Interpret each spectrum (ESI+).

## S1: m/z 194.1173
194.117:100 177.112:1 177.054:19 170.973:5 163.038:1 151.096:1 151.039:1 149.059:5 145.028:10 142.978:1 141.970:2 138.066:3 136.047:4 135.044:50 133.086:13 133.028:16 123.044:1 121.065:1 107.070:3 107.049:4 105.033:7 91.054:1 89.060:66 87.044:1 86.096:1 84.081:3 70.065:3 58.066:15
The ion is C11H16NO2+. Estimated probability 0.93. It comes off at 0.7 min.
Annotated peaks: 194.117 C11H16NO2+ (precursor); 149.059 C9H9O2+ (C2H7N lost); 135.044 C8H7O2+ (C3H9N lost); 107.049 C7H7O+ (C4H9NO lost); 105.033 C7H5O+ (C4H11NO lost); 70.065 C4H8N+ (C7H8O2 lost); 58.066 C3H8N+ (C8H8O2 lost)
Structure candidates for C11H16NO2 [M]+, most likely first: (4-carboxyphenyl)methyl-trimethylazanium, C[N+](C)(C)Cc1ccc(C(=O)O)cc1, p=0.10; something else, p=0.90

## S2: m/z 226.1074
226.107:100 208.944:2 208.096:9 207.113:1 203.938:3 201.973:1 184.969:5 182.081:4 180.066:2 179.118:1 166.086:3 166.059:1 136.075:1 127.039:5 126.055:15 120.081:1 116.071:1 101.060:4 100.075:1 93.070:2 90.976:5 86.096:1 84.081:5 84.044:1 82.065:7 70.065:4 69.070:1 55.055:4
Tentative composition C11H16NO4+. Estimated probability 0.89. It comes off at 0.7 min.
Annotated peaks: 226.107 C11H16NO4+ (precursor); 208.096 C11H14NO3+ (H2O lost); 182.081 C9H12NO3+ (C2H4O lost); 180.066 C9H10NO3+ (C2H6O lost); 166.086 C9H12NO2+ (C2H4O2 lost); 136.075 C8H10NO+ (C3H6O3 lost); 127.039 C6H7O3+ (C5H9NO lost); 126.055 C6H8NO2+ (C5H8O2 lost); 120.081 C8H10N+ (C3H6O4 lost); 116.071 C5H10NO2+ (C6H6O2 lost); 101.060 C5H9O2+ (C6H7NO2 lost); 100.075 C5H10NO+ (C6H6O3 lost); 93.070 C7H9+ (C4H7NO4 lost); 86.096 C5H12N+ (C6H4O4 lost); 84.081 C5H10N+ (C6H6O4 lost); 84.044 C4H6NO+ (C7H10O3 lost); 82.065 C5H8N+ (C6H8O4 lost); 70.065 C4H8N+ (C7H8O4 lost); 69.070 C5H9+ (C6H7NO4 lost); 55.055 C4H7+ (C7H9NO4 lost)

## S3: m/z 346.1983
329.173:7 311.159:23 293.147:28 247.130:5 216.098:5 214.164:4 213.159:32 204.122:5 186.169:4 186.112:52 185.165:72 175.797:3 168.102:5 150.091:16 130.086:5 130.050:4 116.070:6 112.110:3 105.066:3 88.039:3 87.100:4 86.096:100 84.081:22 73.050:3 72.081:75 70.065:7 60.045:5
Likely formula C15H27N3O6 ([M+H]+, ion C15H28N3O6+). Likely class: Polypeptides. Estimated probability 1.00. It comes off at 0.8 min.
Annotated peaks: 311.159 C15H23N2O5+ (H2O + NH3 lost); 247.130 C10H19N2O5+ (C5H9NO lost); 216.098 C8H14N3O4+ (C7H14O2 lost); 213.159 C11H21N2O2+ (C4H7NO4 lost); 204.122 C9H18NO4+ (C6H10N2O2 lost); 186.112 C9H16NO3+ (C6H12N2O3 lost); 185.165 C10H21N2O+ (C5H7NO5 lost); 168.102 C9H14NO2+ (C6H14N2O4 lost); 150.091 C9H12NO+ (C6H16N2O5 lost); 130.086 C6H12NO2+; 130.050 C5H8NO3+; 116.070 C5H10NO2+; 86.096 C5H12N+; 84.081 C5H10N+; 72.081 C4H10N+; 70.065 C4H8N+; 60.045 C2H6NO+
Structure candidates for C15H27N3O6 [M+H]+, most likely first: Val-Leu-Asp, CC(C)CC(NC(=O)C(N)C(C)C)C(=O)NC(CC(=O)O)C(=O)O, p=0.07; Val-Ile-Asp, CCC(C)C(NC(=O)C(N)C(C)C)C(=O)NC(CC(=O)O)C(=O)O, p=0.04; something else, p=0.89

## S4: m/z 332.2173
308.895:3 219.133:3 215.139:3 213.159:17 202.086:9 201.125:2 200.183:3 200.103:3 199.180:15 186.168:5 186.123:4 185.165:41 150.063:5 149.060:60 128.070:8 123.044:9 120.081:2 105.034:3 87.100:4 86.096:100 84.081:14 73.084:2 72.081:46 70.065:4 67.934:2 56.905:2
Likely formula C15H29N3O5 ([M+H]+, ion C15H30N3O5+). Estimated probability 0.98. It comes off at 0.9 min.
Annotated peaks: 213.159 C11H21N2O2+ (C4H9NO3 lost); 199.180 C11H23N2O+ (C4H7NO4 lost); 186.123 C8H16N3O2+ (C7H14O3 lost); 185.165 C10H21N2O+ (C5H9NO4 lost); 149.060 C9H9O2+ (C6H21N3O3 lost); 128.070 C6H10NO2+; 123.044 C7H7O2+; 86.096 C5H12N+; 84.081 C5H10N+; 72.081 C4H10N+; 70.065 C4H8N+

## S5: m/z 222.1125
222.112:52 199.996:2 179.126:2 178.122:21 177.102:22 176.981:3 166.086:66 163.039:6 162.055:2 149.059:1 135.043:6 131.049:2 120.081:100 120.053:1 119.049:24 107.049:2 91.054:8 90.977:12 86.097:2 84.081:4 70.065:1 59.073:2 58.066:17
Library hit: CCC(=O)NC(Cc1ccccc1)C(=O)O; C12H15NO3; [M+H]+. It comes off at 1.0 min.
Annotated peaks: 222.112 C12H16NO3+ (precursor); 178.122 C11H16NO+ (CO2 lost); 166.086 C9H12NO2+ from *NC(Cc1ccccc1)C(=O)O; 163.039 C9H7O3+ (C3H9N lost); 149.059 C9H9O2+ from *C(Cc1ccccc1)C(=O)O; 135.043 C8H7O2+ (C4H9NO lost); 131.049 C9H7O+ (C3H9NO2 lost); 120.081 C8H10N+ phenylalanine immonium; 119.049 C8H7O+ (C4H9NO2 lost); 107.049 C7H7O+ (C5H9NO2 lost); 91.054 C7H7+ benzyl/tropylium; 86.097 C5H12N+ (C7H4O3 lost); 84.081 C5H10N+ (C7H6O3 lost); 70.065 C4H8N+ (C8H8O3 lost); 58.066 C3H8N+ (C9H8O3 lost)

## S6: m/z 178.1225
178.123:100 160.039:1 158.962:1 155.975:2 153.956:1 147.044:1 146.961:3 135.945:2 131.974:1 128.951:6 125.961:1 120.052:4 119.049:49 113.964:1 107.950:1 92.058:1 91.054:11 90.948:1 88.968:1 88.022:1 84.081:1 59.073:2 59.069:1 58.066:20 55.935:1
The ion is C11H16NO+. Possibly formed in the source. Estimated probability 1.00. It comes off at 1.0 min.
Annotated peaks: 178.123 C11H16NO+ (precursor); 119.049 C8H7O+ (C3H9N lost); 91.054 C7H7+ (C4H9NO lost); 58.066 C3H8N+ (C8H8O lost)

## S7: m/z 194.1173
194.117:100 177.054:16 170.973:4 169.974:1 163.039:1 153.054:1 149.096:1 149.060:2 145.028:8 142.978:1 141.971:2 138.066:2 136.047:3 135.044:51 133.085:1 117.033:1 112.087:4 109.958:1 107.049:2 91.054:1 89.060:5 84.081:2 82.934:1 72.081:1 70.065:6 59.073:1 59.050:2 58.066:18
The ion is C11H16NO2+. Estimated probability 1.00. It comes off at 1.0 min.
Annotated peaks: 194.117 C11H16NO2+ (precursor); 149.060 C9H9O2+ (C2H7N lost); 135.044 C8H7O2+ (C3H9N lost); 107.049 C7H7O+ (C4H9NO lost); 70.065 C4H8N+ (C7H8O2 lost); 58.066 C3H8N+ (C8H8O2 lost)
Structure candidates for C11H16NO2 [M]+, most likely first: (4-carboxyphenyl)methyl-trimethylazanium, C[N+](C)(C)Cc1ccc(C(=O)O)cc1, p=0.15; something else, p=0.85

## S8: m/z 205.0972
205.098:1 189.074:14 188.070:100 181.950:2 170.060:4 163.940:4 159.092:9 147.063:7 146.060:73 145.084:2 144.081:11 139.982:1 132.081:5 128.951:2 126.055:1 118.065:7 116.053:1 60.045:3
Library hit: Tryptophan; C11H12N2O2; [M+H]+; NC(Cc1c[nH]c2ccccc12)C(=O)O. The spectrum does not separate it from O=C(O)CNCc1c[nH]c2ccccc12. It comes off at 1.1 min.
Annotated peaks: 205.098 C11H13N2O2+ (precursor); 188.070 C11H10NO2+ (NH3 lost); 170.060 C11H8NO+ (H2O + NH3 lost); 159.092 C10H11N2+ (CH2O2 lost); 146.060 C9H8NO+ (C2H5NO lost); 144.081 C10H10N+ (CH3NO2 lost); 132.081 C9H10N+ (C2H3NO2 lost); 118.065 C8H8N+ (C3H5NO2 lost)

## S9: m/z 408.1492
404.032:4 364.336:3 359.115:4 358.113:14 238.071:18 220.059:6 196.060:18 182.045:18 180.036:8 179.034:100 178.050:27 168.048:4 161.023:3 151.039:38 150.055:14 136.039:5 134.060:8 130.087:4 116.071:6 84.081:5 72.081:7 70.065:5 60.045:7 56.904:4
Likely formula C16H25NO11 ([M+H]+, ion C16H26NO11+). Likely class: Organooxygen compounds. Estimated probability 0.91. It comes off at 1.2 min.
Annotated peaks: 358.113 C15H20NO9+ (CH6O2 lost); 220.059 C11H10NO4+ (C5H16O7 lost); 196.060 C9H10NO4+; 182.045 C8H8NO4+; 179.034 C9H7O4+; 178.050 C9H8NO3+; 151.039 C8H7O3+; 150.055 C8H8NO2+; 136.039 C7H6NO2+; 134.060 C8H8NO+; 116.071 C5H10NO2+; 84.081 C5H10N+; 72.081 C4H10N+; 70.065 C4H8N+; 60.045 C2H6NO+
Structure candidates for C16H25NO11 [M+H]+, most likely first: COC1(C(=O)O)CC(O)C(NC(C)=O)C(C(OC(C)=O)C(O)COC(C)=O)O1 (in silico), p=0.08; COC1(C(=O)O)CC(OC(C)=O)C(NC(C)=O)C(C(O)C(O)COC(C)=O)O1, p=0.04; something else, p=0.88

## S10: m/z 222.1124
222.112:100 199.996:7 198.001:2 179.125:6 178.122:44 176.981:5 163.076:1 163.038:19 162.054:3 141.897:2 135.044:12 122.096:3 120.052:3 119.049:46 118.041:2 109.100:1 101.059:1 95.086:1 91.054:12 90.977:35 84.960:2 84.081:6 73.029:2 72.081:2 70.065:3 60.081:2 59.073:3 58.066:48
The ion is C12H16NO3+. Estimated probability 1.00. It comes off at 1.2 min.
Annotated peaks: 222.112 C12H16NO3+ (precursor); 178.122 C11H16NO+ (CO2 lost); 163.038 C9H7O3+ (C3H9N lost); 162.054 C9H8NO2+ (C3H8O lost); 135.044 C8H7O2+ (C4H9NO lost); 122.096 C8H12N+ (C4H4O3 lost); 119.049 C8H7O+ (C4H9NO2 lost); 91.054 C7H7+ (C5H9NO3 lost); 84.081 C5H10N+ (C7H6O3 lost); 70.065 C4H8N+ (C8H8O3 lost); 58.066 C3H8N+ (C9H8O3 lost)
Structure candidates for C12H16NO3 [M]+, most likely first: C[N+](C)(C)CC(=O)c1ccc(C(=O)O)cc1 (in silico), p=0.09; C[N+](C)(C)C(C(=O)O)C(=O)c1ccccc1 (in silico), p=0.07; something else, p=0.84

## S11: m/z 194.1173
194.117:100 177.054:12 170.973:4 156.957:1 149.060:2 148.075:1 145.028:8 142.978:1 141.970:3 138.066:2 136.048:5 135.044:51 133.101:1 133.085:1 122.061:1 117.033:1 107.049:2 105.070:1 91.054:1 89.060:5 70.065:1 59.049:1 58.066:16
The ion is C11H16NO2+. Estimated probability 1.00. It comes off at 1.2 min.
Annotated peaks: 194.117 C11H16NO2+ (precursor); 135.044 C8H7O2+ (C3H9N lost); 107.049 C7H7O+ (C4H9NO lost); 58.066 C3H8N+ (C8H8O2 lost)
Structure candidates for C11H16NO2 [M]+, most likely first: (4-carboxyphenyl)methyl-trimethylazanium, C[N+](C)(C)Cc1ccc(C(=O)O)cc1, p=0.15; something else, p=0.85

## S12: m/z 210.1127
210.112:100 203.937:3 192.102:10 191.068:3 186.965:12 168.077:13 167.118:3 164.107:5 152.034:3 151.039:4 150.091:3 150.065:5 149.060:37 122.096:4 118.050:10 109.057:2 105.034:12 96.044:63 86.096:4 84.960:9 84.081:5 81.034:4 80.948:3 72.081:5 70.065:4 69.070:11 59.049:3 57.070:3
The ion is C11H16NO3+. Estimated probability 0.99. It comes off at 1.3 min.
Annotated peaks: 210.112 C11H16NO3+ (precursor); 192.102 C11H14NO2+ (H2O lost); 164.107 C10H14NO+ (CH2O2 lost); 152.034 C7H6NO3+ (C4H10 lost); 151.039 C8H7O3+ (C3H9N lost); 150.091 C9H12NO+ (C2H4O2 lost); 149.060 C9H9O2+ (C2H7NO lost); 122.096 C8H12N+ (C3H4O3 lost); 118.050 C4H8NO3+ (C7H8 lost); 105.034 C7H5O+ (C4H11NO2 lost); 96.044 C5H6NO+ (C6H10O2 lost); 86.096 C5H12N+ (C6H4O3 lost); 84.081 C5H10N+ (C6H6O3 lost); 81.034 C5H5O+ (C6H11NO2 lost); 72.081 C4H10N+ (C7H6O3 lost); 70.065 C4H8N+ (C7H8O3 lost); 69.070 C5H9+ (C6H7NO3 lost); 59.049 C3H7O+ (C8H9NO2 lost); 57.070 C4H9+ (C7H7NO3 lost)

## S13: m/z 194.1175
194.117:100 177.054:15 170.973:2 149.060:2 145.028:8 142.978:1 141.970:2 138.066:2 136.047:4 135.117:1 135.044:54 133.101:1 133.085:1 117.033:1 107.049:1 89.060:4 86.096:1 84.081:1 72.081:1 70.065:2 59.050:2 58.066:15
The ion is C11H16NO2+. Estimated probability 1.00. It comes off at 1.4 min.
Annotated peaks: 194.117 C11H16NO2+ (precursor); 135.044 C8H7O2+ (C3H9N lost); 58.066 C3H8N+ (C8H8O2 lost)
Structure candidates for C11H16NO2 [M]+, most likely first: (4-carboxyphenyl)methyl-trimethylazanium, C[N+](C)(C)Cc1ccc(C(=O)O)cc1, p=0.15; something else, p=0.85

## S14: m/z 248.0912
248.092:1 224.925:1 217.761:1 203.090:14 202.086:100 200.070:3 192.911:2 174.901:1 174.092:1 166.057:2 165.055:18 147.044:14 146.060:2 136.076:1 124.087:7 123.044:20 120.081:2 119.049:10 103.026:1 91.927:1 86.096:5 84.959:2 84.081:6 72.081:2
Likely formula C13H13NO4 ([M+H]+, ion C13H14NO4+). Estimated probability 0.85. It comes off at 1.4 min.
Annotated peaks: 248.092 C13H14NO4+ (precursor); 202.086 C12H12NO2+ (CH2O2 lost); 165.055 C9H9O3+ (C4H5NO lost); 147.044 C9H7O2+ (C4H7NO2 lost); 123.044 C7H7O2+ (C6H7NO2 lost); 119.049 C8H7O+ (C5H7NO3 lost); 84.081 C5H10N+ (C8H4O4 lost)
Structure candidates for C13H13NO4 [M+H]+, most likely first: 2-(but-2-ynoylamino)-3-(4-hydroxyphenyl)propanoic acid, CC#CC(=O)NC(Cc1ccc(O)cc1)C(=O)O, p=0.40; something else, p=0.60

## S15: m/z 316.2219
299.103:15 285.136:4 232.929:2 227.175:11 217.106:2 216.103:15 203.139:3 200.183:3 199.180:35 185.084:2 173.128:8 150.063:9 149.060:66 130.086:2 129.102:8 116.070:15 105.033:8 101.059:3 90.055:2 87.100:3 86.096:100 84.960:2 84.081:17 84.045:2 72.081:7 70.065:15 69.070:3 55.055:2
Likely formula C15H29N3O4 ([M+H]+, ion C15H30N3O4+). Estimated probability 0.98. It comes off at 1.5 min.
Annotated peaks: 227.175 C12H23N2O2+ (C3H7NO2 lost); 199.180 C11H23N2O+ (C4H7NO3 lost); 173.128 C8H17N2O2+ (C7H13NO2 lost); 149.060 C9H9O2+ (C6H21N3O2 lost); 129.102 C6H13N2O+ (C9H17NO3 lost); 116.070 C5H10NO2+; 105.033 C7H5O+; 86.096 C5H12N+; 84.081 C5H10N+; 72.081 C4H10N+; 70.065 C4H8N+

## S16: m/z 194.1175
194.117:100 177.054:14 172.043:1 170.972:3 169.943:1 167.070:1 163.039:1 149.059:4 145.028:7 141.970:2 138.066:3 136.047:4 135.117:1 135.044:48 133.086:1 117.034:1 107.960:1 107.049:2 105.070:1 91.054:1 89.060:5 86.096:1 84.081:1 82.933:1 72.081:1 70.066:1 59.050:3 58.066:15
The ion is C11H16NO2+. Estimated probability 1.00. It comes off at 1.5 min.
Annotated peaks: 194.117 C11H16NO2+ (precursor); 149.059 C9H9O2+ (C2H7N lost); 135.044 C8H7O2+ (C3H9N lost); 59.050 C3H7O+ (C8H9NO lost); 58.066 C3H8N+ (C8H8O2 lost)
Structure candidates for C11H16NO2 [M]+, most likely first: (4-carboxyphenyl)methyl-trimethylazanium, C[N+](C)(C)Cc1ccc(C(=O)O)cc1, p=0.15; something else, p=0.85

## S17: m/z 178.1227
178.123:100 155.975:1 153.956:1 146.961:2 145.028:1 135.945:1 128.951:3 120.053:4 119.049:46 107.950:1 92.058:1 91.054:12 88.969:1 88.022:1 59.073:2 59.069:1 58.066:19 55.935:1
The ion is C11H16NO+. Likely class: Benzene and substituted derivatives. Estimated probability 1.00. It comes off at 1.6 min.
Annotated peaks: 178.123 C11H16NO+ (precursor); 119.049 C8H7O+ (C3H9N lost); 91.054 C7H7+ (C4H9NO lost); 58.066 C3H8N+ (C8H8O lost)
Structure candidates for C11H16NO [M]+, most likely first: (3-formylphenyl)methyl-trimethylazanium, C[N+](C)(C)Cc1cccc(C=O)c1, p=0.34; (2-formylphenyl)methyl-trimethylazanium, C[N+](C)(C)Cc1ccccc1C=O, p=0.27; trimethyl(phenacyl)azanium, C[N+](C)(C)CC(=O)c1ccccc1, p=0.16; (4-formylphenyl)methyl-trimethylazanium, C[N+](C)(C)Cc1ccc(C=O)cc1, p=0.04; something else, p=0.19

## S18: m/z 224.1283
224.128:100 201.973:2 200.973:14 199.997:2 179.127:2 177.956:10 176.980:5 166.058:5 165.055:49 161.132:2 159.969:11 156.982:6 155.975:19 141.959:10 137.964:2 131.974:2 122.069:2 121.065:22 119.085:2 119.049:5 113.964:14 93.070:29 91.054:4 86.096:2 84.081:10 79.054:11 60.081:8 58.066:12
The ion is C12H18NO3+. Estimated probability 1.00. It comes off at 1.7 min.
Annotated peaks: 224.128 C12H18NO3+ (precursor); 165.055 C9H9O3+ (C3H9N lost); 121.065 C8H9O+ (C4H9NO2 lost); 119.085 C9H11+ (C3H7NO3 lost); 119.049 C8H7O+ (C4H11NO2 lost); 93.070 C7H9+ (C5H9NO3 lost); 91.054 C7H7+ (C5H11NO3 lost); 86.096 C5H12N+ (C7H6O3 lost); 84.081 C5H10N+ (C7H8O3 lost); 79.054 C6H7+ (C6H11NO3 lost); 60.081 C3H10N+ (C9H8O3 lost); 58.066 C3H8N+ (C9H10O3 lost)

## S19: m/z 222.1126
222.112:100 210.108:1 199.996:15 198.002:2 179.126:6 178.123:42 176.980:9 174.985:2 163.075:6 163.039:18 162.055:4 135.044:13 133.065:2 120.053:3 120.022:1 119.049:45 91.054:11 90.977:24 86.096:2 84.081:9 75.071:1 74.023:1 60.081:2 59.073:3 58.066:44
The ion is C12H16NO3+. Estimated probability 1.00. It comes off at 1.8 min.
Annotated peaks: 222.112 C12H16NO3+ (precursor); 178.123 C11H16NO+ (CO2 lost); 163.075 C10H11O2+ (C2H5NO lost); 163.039 C9H7O3+ (C3H9N lost); 162.055 C9H8NO2+ (C3H8O lost); 135.044 C8H7O2+ (C4H9NO lost); 133.065 C9H9O+ (C3H7NO2 lost); 119.049 C8H7O+ (C4H9NO2 lost); 91.054 C7H7+ (C5H9NO3 lost); 84.081 C5H10N+ (C7H6O3 lost); 58.066 C3H8N+ (C9H8O3 lost)
Structure candidates for C12H16NO3 [M]+, most likely first: C[N+](C)(C)CC(=O)c1ccc(C(=O)O)cc1 (in silico), p=0.09; C[N+](C)(C)C(C(=O)O)C(=O)c1ccccc1 (in silico), p=0.07; something else, p=0.84

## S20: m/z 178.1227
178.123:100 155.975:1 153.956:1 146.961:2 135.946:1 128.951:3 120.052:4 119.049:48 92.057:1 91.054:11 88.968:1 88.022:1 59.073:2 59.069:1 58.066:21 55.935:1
The ion is C11H16NO+. Likely class: Benzene and substituted derivatives. Estimated probability 1.00. It comes off at 1.8 min.
Annotated peaks: 178.123 C11H16NO+ (precursor); 119.049 C8H7O+ (C3H9N lost); 91.054 C7H7+ (C4H9NO lost); 58.066 C3H8N+ (C8H8O lost)
Structure candidates for C11H16NO [M]+, most likely first: (3-formylphenyl)methyl-trimethylazanium, C[N+](C)(C)Cc1cccc(C=O)c1, p=0.18; (2-formylphenyl)methyl-trimethylazanium, C[N+](C)(C)Cc1ccccc1C=O, p=0.18; trimethyl(phenacyl)azanium, C[N+](C)(C)CC(=O)c1ccccc1, p=0.16; (4-formylphenyl)methyl-trimethylazanium, C[N+](C)(C)Cc1ccc(C=O)cc1, p=0.04; something else, p=0.44

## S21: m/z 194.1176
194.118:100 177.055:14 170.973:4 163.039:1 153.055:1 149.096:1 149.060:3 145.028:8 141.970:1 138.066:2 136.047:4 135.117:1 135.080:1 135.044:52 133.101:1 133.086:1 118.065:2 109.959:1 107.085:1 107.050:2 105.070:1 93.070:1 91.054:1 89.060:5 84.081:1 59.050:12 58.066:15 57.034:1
The ion is C11H16NO2+. Estimated probability 1.00. It comes off at 1.9 min.
Annotated peaks: 194.118 C11H16NO2+ (precursor); 149.060 C9H9O2+ (C2H7N lost); 135.044 C8H7O2+ (C3H9N lost); 59.050 C3H7O+ (C8H9NO lost); 58.066 C3H8N+ (C8H8O2 lost)
Structure candidates for C11H16NO2 [M]+, most likely first: (4-carboxyphenyl)methyl-trimethylazanium, C[N+](C)(C)Cc1ccc(C(=O)O)cc1, p=0.15; something else, p=0.85

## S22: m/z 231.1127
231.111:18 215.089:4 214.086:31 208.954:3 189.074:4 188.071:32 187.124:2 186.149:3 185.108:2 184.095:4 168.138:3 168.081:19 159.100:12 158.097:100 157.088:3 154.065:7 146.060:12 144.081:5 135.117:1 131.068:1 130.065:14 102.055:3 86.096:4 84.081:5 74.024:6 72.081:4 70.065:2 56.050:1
Level 2: Tetrahydroharman-3-carboxylic acid | C13H14N2O2 | [M+H]+ | CC1NC(C(=O)O)Cc2c1[nH]c1ccccc21. It comes off at 1.9 min.
Annotated peaks: 231.111 C13H15N2O2+ (precursor); 214.086 C13H12NO2+ (NH3 lost); 188.071 C11H10NO2+ (C2H5N lost); 187.124 C12H15N2+ (CO2 lost); 185.108 C12H13N2+ (CH2O2 lost); 168.081 C12H10N+ (CH5NO2 lost); 158.097 C11H12N+ (C2H3NO2 lost); 154.065 C11H8N+ (C2H7NO2 lost); 146.060 C9H8NO+ (C4H7NO lost); 144.081 C10H10N+ (C3H5NO2 lost); 130.065 C9H8N+ indolylmethyl (quinolinium); 102.055 C4H8NO2+ (C9H7N lost); 74.024 C2H4NO2+ (C11H11N lost); 56.050 C3H6N+ (C10H9NO2 lost)

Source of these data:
Sample origin: Mus musculus
Instrument: Q Exactive
Preparation in this study: Fecal extracts; Kinetex C18 UHPLC, 9 min gradient water/acetonitrile with 0.1% formic acid; Q Exactive positive mode data-dependent MS/MS, MS1 150-1500 m/z.
Run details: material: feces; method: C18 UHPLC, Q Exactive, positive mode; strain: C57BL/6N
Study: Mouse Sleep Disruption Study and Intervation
Keywords: Sleep Disruption
